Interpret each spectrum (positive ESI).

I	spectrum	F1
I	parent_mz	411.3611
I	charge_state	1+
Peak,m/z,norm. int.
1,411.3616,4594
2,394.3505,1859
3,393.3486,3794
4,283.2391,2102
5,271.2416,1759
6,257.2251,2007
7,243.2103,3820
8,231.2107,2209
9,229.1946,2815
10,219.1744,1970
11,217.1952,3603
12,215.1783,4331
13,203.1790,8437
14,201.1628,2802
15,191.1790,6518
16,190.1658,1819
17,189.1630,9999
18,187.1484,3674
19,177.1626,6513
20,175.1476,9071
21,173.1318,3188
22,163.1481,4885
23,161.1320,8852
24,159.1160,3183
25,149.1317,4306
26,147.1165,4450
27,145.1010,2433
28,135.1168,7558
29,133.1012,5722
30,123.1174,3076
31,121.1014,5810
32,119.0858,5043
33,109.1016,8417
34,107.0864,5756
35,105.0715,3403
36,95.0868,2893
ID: Likely formula C29H46O ([M+H]+, ion C29H47O+). Likely class: Prenol lipids. Eluted at 10.4 min.
Ranked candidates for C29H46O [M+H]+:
CC1(C)CCC2CCC3(C)C(=CCC4C5(C)CCC(=O)C(C)(C)C5CCC43C)C2C1, p=0.26
CC1CCC2(C)CCC3(C)C(=CCC4C5(C)CCC(=O)C(C)C5CCC43C)C2C1C, p=0.03
not listed, p=0.71
Fragment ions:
411.3616: C29H47O+ (precursor)
271.2416: C20H31+
257.2251: C19H29+
243.2103: C18H27+
231.2107: C17H27+
229.1946: C17H25+
219.1744: C15H23O+
217.1952: C16H25+
215.1783: C16H23+
203.1790: C15H23+
201.1628: C15H21+
191.1790: C14H23+
189.1630: C14H21+
187.1484: C14H19+
177.1626: C13H21+
175.1476: C13H19+
173.1318: C13H17+
163.1481: C12H19+
161.1320: C12H17+
159.1160: C12H15+
149.1317: C11H17+
147.1165: C11H15+
145.1010: C11H13+
135.1168: C10H15+
133.1012: C10H13+
123.1174: C9H15+
121.1014: C9H13+
119.0858: C9H11+
109.1016: C8H13+

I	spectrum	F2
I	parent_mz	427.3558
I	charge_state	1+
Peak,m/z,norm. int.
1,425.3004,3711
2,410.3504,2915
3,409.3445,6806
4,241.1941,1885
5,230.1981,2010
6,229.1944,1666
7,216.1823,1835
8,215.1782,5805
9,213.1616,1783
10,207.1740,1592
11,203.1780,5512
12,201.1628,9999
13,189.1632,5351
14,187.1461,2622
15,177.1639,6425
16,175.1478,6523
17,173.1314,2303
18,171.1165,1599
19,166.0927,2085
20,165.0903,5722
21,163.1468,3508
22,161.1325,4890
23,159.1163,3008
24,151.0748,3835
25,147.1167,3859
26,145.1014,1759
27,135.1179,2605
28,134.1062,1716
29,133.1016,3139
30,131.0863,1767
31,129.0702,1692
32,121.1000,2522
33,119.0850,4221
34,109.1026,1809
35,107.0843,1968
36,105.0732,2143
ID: Composition C29H47O2+; not identified further. Eluted at 10.6 min.
Fragment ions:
409.3445: C29H45O+
241.1941: C18H25+
229.1944: C17H25+
215.1782: C16H23+
207.1740: C14H23O+
201.1628: C15H21+
189.1632: C14H21+
177.1639: C13H21+
175.1478: C13H19+
173.1314: C13H17+
171.1165: C13H15+
165.0903: C10H13O2+
161.1325: C12H17+
159.1163: C12H15+
151.0748: C9H11O2+
147.1167: C11H15+
145.1014: C11H13+
133.1016: C10H13+
131.0863: C10H11+
129.0702: C10H9+
119.0850: C9H11+

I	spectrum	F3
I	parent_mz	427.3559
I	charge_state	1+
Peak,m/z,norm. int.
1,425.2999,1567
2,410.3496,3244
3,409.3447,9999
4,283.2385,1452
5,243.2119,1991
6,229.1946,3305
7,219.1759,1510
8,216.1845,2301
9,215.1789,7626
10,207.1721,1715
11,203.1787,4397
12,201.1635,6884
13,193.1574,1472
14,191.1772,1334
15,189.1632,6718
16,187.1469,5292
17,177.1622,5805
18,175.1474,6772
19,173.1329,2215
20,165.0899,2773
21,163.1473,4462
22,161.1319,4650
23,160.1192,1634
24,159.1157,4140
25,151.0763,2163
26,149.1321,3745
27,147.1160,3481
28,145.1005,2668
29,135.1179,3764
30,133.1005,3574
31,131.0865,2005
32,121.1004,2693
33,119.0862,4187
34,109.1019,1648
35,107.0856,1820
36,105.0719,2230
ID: Composition C29H47O2+; not identified further. Eluted at 10.6 min.
Fragment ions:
409.3447: C29H45O+
243.2119: C18H27+
229.1946: C17H25+
215.1789: C16H23+
203.1787: C15H23+
201.1635: C15H21+
193.1574: C13H21O+
189.1632: C14H21+
187.1469: C14H19+
175.1474: C13H19+
173.1329: C13H17+
165.0899: C10H13O2+
163.1473: C12H19+
161.1319: C12H17+
159.1157: C12H15+
149.1321: C11H17+
147.1160: C11H15+
145.1005: C11H13+
133.1005: C10H13+
121.1004: C9H13+
119.0862: C9H11+
109.1019: C8H13+
107.0856: C8H11+

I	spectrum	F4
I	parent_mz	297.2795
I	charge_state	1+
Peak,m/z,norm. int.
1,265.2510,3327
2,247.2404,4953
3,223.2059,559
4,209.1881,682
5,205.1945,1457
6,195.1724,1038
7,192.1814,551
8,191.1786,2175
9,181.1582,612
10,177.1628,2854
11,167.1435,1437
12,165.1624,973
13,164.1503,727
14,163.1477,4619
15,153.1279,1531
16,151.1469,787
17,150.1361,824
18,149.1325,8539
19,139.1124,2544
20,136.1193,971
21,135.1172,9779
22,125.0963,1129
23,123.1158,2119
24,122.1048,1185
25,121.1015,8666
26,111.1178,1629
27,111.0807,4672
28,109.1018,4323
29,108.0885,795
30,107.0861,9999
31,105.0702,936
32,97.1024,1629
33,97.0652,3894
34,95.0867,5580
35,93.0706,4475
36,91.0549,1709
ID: [M+H]+ of FA 18:1 methyl ester, C19H36O2. Eluted at 10.9 min.
Fragment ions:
265.2510: C18H33O+
247.2404: C18H31+
223.2059: C15H27O+
181.1582: C12H21O+
167.1435: C11H19O+
163.1477: C12H19+
153.1279: C10H17O+
149.1325: C11H17+
139.1124: C9H15O+
135.1172: C10H15+
125.0963: C8H13O+
123.1158: C9H15+
121.1015: C9H13+
111.0807: C7H11O+
109.1018: C8H13+
107.0861: C8H11+
105.0702: C8H9+
97.0652: C6H9O+
93.0706: C7H9+
91.0549: C7H7+

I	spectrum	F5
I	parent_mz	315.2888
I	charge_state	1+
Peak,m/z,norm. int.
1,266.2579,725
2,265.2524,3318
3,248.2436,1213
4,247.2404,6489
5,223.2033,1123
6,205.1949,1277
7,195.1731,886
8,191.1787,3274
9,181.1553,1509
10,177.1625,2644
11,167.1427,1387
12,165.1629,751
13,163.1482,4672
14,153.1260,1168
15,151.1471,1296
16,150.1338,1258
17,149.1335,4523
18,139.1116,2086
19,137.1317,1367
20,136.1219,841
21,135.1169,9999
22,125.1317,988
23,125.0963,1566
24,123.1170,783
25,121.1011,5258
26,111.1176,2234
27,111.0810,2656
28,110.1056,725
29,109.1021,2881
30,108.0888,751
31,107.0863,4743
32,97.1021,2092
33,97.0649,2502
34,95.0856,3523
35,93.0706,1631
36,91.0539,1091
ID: Likely formula C19H38O3 ([M+H]+, ion C19H39O3+). Likely class: Fatty Acyls. Eluted at 10.9 min.
Fragment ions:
265.2524: C18H33O+
247.2404: C18H31+
167.1427: C11H19O+
165.1629: C12H21+
163.1482: C12H19+
151.1471: C11H19+
139.1116: C9H15O+
137.1317: C10H17+
135.1169: C10H15+
125.1317: C9H17+
125.0963: C8H13O+
123.1170: C9H15+
121.1011: C9H13+
111.1176: C8H15+
111.0810: C7H11O+
107.0863: C8H11+
97.0649: C6H9O+
95.0856: C7H11+
93.0706: C7H9+
91.0539: C7H7+

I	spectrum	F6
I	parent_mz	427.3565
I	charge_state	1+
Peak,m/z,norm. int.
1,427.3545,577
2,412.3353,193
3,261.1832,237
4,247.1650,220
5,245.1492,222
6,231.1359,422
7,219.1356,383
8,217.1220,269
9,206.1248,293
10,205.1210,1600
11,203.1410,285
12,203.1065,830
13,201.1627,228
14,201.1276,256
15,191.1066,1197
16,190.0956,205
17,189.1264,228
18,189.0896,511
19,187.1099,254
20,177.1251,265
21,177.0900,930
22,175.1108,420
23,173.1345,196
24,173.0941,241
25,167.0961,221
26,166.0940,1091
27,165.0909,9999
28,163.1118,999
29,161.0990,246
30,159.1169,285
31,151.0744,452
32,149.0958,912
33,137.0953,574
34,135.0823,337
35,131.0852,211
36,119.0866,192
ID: Composition C29H47O2+; not identified further. Likely class: Prenol lipids. Eluted at 11.0 min.
Ranked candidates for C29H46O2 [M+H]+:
CC(C)=CCCC(C)=CCCC(C)CCCC1(C)CCc2c(C)c(O)c(C)c(C)c2O1, p=0.48
not listed, p=0.52
Fragment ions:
427.3545: C29H47O2+ (precursor)
205.1210: C13H17O2+
203.1065: C13H15O2+
191.1066: C12H15O2+
177.0900: C11H13O2+
175.1108: C12H15O+
165.0909: C10H13O2+
163.1118: C11H15O+
151.0744: C9H11O2+
149.0958: C10H13O+
137.0953: C9H13O+

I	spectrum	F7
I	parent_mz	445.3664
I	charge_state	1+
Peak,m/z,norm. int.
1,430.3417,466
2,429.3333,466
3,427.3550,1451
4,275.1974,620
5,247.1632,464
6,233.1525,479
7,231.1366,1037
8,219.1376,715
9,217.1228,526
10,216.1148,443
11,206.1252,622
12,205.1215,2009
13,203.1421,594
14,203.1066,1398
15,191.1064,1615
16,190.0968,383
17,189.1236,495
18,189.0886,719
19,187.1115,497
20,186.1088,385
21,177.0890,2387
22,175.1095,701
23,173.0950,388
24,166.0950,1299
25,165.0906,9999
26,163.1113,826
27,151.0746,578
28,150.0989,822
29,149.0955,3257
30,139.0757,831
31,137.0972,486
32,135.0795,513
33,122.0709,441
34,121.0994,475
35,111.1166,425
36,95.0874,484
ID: Composition C29H49O3+; not identified further. Likely class: Prenol lipids. Eluted at 11.0 min.
Fragment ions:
429.3333: C28H45O3+
427.3550: C29H47O2+
233.1525: C15H21O2+
231.1366: C15H19O2+
219.1376: C14H19O2+
217.1228: C14H17O2+
205.1215: C13H17O2+
203.1421: C14H19O+
203.1066: C13H15O2+
191.1064: C12H15O2+
187.1115: C13H15O+
165.0906: C10H13O2+
163.1113: C11H15O+
151.0746: C9H11O2+
149.0955: C10H13O+
139.0757: C8H11O2+
135.0795: C9H11O+
111.1166: C8H15+

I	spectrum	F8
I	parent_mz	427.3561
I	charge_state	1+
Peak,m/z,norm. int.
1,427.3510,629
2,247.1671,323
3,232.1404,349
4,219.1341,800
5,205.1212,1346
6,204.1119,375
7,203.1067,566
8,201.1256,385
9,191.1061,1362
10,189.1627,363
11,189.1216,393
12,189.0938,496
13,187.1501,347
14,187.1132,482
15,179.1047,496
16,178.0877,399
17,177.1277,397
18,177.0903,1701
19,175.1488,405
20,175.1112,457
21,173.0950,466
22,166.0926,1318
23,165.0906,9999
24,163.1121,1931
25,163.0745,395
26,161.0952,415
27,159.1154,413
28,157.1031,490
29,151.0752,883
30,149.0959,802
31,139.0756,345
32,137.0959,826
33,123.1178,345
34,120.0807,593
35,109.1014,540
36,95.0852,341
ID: Composition C29H47O2+; not identified further. Likely class: Prenol lipids. Eluted at 11.0 min.
Ranked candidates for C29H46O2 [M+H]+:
CC(C)=CCCC(C)=CCCC(C)CCCC1(C)CCc2c(C)c(O)c(C)c(C)c2O1, p=0.48
not listed, p=0.52
Fragment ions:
205.1212: C13H17O2+
203.1067: C13H15O2+
191.1061: C12H15O2+
177.0903: C11H13O2+
175.1488: C13H19+
175.1112: C12H15O+
173.0950: C12H13O+
165.0906: C10H13O2+
163.1121: C11H15O+
161.0952: C11H13O+
151.0752: C9H11O2+
149.0959: C10H13O+
137.0959: C9H13O+
109.1014: C8H13+

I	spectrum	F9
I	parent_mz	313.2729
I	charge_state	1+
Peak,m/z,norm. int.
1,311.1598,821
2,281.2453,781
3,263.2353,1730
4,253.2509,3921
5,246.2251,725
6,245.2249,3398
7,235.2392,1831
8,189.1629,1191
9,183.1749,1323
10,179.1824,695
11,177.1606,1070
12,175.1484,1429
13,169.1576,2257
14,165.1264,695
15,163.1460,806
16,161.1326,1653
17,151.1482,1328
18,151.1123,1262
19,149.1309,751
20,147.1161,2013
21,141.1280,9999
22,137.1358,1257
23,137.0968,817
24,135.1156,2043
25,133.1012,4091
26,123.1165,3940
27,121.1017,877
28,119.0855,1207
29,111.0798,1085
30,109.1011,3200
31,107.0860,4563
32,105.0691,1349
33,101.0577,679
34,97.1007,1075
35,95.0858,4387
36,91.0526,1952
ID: Likely formula C19H36O3 ([M+H]+, ion C19H37O3+). Likely class: Fatty Acyls. Eluted at 11.2 min.
Ranked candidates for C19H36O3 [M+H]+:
Methyl 10-oxooctadecanoate, CCCCCCCCC(=O)CCCCCCCCC(=O)OC, p=0.10
not listed, p=0.90
Fragment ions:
263.2353: C18H31O+
253.2509: C17H33O+
245.2249: C18H29+
183.1749: C12H23O+
169.1576: C11H21O+
165.1264: C11H17O+
161.1326: C12H17+
151.1482: C11H19+
151.1123: C10H15O+
147.1161: C11H15+
141.1280: C9H17O+
137.0968: C9H13O+
133.1012: C10H13+
123.1165: C9H15+
121.1017: C9H13+
119.0855: C9H11+
111.0798: C7H11O+
109.1011: C8H13+
107.0860: C8H11+
105.0691: C8H9+
97.1007: C7H13+
95.0858: C7H11+

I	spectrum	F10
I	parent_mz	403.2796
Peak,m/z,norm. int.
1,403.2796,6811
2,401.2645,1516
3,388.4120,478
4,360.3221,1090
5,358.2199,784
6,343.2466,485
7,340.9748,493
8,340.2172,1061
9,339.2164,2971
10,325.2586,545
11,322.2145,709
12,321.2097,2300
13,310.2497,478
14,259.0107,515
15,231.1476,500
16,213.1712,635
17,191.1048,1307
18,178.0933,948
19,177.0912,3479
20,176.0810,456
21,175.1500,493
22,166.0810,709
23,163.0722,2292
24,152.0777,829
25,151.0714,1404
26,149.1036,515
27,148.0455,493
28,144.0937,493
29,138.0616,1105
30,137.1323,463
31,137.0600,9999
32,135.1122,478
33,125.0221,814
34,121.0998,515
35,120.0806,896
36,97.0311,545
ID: Unknown. Eluted at 11.5 min.

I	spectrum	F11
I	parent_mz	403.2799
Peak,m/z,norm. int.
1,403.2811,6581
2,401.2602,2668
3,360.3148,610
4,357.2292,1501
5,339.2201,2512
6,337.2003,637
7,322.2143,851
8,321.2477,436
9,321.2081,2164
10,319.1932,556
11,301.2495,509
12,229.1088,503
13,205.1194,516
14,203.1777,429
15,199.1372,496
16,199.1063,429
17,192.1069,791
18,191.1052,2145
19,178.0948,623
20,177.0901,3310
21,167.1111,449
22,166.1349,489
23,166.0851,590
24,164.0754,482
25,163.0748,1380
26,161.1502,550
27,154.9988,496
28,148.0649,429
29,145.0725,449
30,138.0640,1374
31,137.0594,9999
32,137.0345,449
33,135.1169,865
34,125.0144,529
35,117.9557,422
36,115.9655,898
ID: Not annotated. Eluted at 11.5 min.

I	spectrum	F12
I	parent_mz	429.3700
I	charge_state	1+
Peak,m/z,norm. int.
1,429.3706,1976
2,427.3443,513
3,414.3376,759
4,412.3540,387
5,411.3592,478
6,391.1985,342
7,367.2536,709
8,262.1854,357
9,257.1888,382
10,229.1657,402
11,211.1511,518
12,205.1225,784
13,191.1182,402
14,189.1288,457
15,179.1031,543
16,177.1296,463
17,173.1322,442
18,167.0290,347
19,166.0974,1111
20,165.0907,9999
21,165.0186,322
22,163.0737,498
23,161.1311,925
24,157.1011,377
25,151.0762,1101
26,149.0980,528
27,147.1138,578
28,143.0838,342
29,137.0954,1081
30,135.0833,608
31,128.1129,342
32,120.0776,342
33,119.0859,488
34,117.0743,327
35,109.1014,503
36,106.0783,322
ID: Composition C29H49O2+; not identified further. Eluted at 12.2 min.
Fragment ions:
429.3706: C29H49O2+ (precursor)
205.1225: C13H17O2+
173.1322: C13H17+
165.0907: C10H13O2+
137.0954: C9H13O+
119.0859: C9H11+
109.1014: C8H13+

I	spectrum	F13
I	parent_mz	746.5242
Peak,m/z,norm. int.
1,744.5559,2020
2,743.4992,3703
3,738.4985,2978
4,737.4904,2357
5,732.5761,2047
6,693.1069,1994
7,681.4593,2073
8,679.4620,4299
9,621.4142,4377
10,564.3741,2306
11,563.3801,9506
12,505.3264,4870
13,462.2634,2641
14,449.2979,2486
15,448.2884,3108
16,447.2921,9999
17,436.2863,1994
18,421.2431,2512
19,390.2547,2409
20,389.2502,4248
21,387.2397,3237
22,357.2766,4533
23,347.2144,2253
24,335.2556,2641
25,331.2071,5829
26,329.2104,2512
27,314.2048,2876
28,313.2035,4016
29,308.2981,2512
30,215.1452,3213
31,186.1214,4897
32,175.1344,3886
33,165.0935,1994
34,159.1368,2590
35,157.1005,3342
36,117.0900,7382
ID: No annotation. Eluted at 12.4 min.

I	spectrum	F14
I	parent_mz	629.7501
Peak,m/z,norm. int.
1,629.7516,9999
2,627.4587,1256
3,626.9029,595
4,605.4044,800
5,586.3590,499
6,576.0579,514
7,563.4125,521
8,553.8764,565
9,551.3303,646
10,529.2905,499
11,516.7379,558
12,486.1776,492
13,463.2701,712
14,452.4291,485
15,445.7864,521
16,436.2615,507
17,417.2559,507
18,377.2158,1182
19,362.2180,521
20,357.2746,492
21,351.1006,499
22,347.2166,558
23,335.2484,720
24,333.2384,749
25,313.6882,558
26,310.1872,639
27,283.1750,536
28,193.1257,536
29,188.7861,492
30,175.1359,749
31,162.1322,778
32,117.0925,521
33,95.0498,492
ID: No annotation. Eluted at 12.7 min.

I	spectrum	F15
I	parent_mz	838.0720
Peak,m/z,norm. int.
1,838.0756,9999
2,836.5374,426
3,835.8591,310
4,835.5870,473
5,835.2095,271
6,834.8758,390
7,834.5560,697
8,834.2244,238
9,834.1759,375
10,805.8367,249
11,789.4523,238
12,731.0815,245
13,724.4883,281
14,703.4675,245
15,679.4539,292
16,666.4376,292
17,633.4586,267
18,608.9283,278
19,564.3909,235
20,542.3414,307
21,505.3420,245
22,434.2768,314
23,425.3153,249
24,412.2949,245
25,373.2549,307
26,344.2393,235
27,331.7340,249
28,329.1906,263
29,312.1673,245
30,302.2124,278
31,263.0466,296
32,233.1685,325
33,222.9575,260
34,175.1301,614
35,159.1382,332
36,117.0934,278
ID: Not annotated. Eluted at 12.7 min.

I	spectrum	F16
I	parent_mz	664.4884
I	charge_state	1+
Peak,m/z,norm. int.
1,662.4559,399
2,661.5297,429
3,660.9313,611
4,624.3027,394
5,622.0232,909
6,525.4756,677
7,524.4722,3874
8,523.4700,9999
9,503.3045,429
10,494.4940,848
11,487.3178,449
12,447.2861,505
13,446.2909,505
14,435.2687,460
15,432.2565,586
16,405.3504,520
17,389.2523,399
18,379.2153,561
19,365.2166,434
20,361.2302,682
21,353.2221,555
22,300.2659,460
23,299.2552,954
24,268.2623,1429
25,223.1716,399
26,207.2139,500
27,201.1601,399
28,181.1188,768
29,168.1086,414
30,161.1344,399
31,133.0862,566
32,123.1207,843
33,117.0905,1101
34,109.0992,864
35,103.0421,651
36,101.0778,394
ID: Fragments are those of a phosphatidylethanolamine. Mass fits PE 30:0, C35H70NO8P, as [M+H]+. Eluted at 12.8 min.
Fragment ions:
523.4700: C33H63O4+
494.4940: C32H64NO2+
447.2861: C23H44O6P+
405.3504: C23H50O3P+
353.2221: C20H34O3P+
268.2623: C17H34NO+
117.0905: C6H13O2+

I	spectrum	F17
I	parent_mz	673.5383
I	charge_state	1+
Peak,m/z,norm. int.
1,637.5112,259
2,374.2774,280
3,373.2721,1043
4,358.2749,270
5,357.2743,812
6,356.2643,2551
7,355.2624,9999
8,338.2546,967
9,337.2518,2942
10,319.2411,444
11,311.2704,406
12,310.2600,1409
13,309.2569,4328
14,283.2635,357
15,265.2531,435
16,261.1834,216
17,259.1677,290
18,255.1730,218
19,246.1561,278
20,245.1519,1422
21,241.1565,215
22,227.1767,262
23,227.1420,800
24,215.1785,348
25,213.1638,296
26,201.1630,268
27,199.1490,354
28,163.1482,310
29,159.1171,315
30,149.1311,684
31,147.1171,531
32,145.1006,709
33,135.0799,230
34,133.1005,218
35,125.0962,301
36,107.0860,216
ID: Likely formula C42H72O6 ([M+H]+, ion C42H73O6+). Likely class: Steroids and steroid derivatives. Eluted at 12.8 min.
Ranked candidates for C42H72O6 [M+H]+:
CCCCCCC(O)CCCCCCCCCCC(=O)OC1CCC2(C)C(CCC3C2CC(=O)C2(C)C(C(C)CCC(=O)O)CCC32)C1 (in silico), p=0.09
CCCCCCCCC=CCCCCCCCC(=O)OC1CCC2(C)C(C1)CC(O)C1C2CC(O)C2(C)C(C(C)CCC(=O)O)CCC12, p=0.07
not listed, p=0.84
Fragment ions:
373.2721: C24H37O3+
355.2624: C24H35O2+
337.2518: C24H33O+
319.2411: C24H31+
309.2569: C23H33+
265.2531: C18H33O+
245.1519: C16H21O2+
227.1420: C16H19O+
147.1171: C11H15+
145.1006: C11H13+

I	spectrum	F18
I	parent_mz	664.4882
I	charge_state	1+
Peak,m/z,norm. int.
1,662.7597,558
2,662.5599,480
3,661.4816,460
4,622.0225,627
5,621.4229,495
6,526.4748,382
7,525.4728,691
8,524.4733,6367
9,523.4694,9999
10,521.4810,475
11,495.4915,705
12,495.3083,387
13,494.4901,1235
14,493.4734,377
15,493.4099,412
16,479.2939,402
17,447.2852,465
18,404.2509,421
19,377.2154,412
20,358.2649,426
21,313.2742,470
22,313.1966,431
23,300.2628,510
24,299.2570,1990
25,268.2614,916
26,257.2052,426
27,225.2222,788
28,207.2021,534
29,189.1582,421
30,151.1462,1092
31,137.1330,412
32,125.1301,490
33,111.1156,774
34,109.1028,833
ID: phosphatidylethanolamine; PE 30:0; C35H70NO8P; [M+H]+. Eluted at 12.8 min.
Fragment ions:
523.4694: C33H63O4+
494.4901: C32H64NO2+
447.2852: C23H44O6P+
313.2742: C19H37O3+
299.2570: C18H35O3+
225.2222: C15H29O+
137.1330: C10H17+

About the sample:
Sample origin: Homo sapiens
MS platform: maXis
This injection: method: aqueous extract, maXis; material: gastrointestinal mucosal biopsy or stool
Title: Human dataset
Accession: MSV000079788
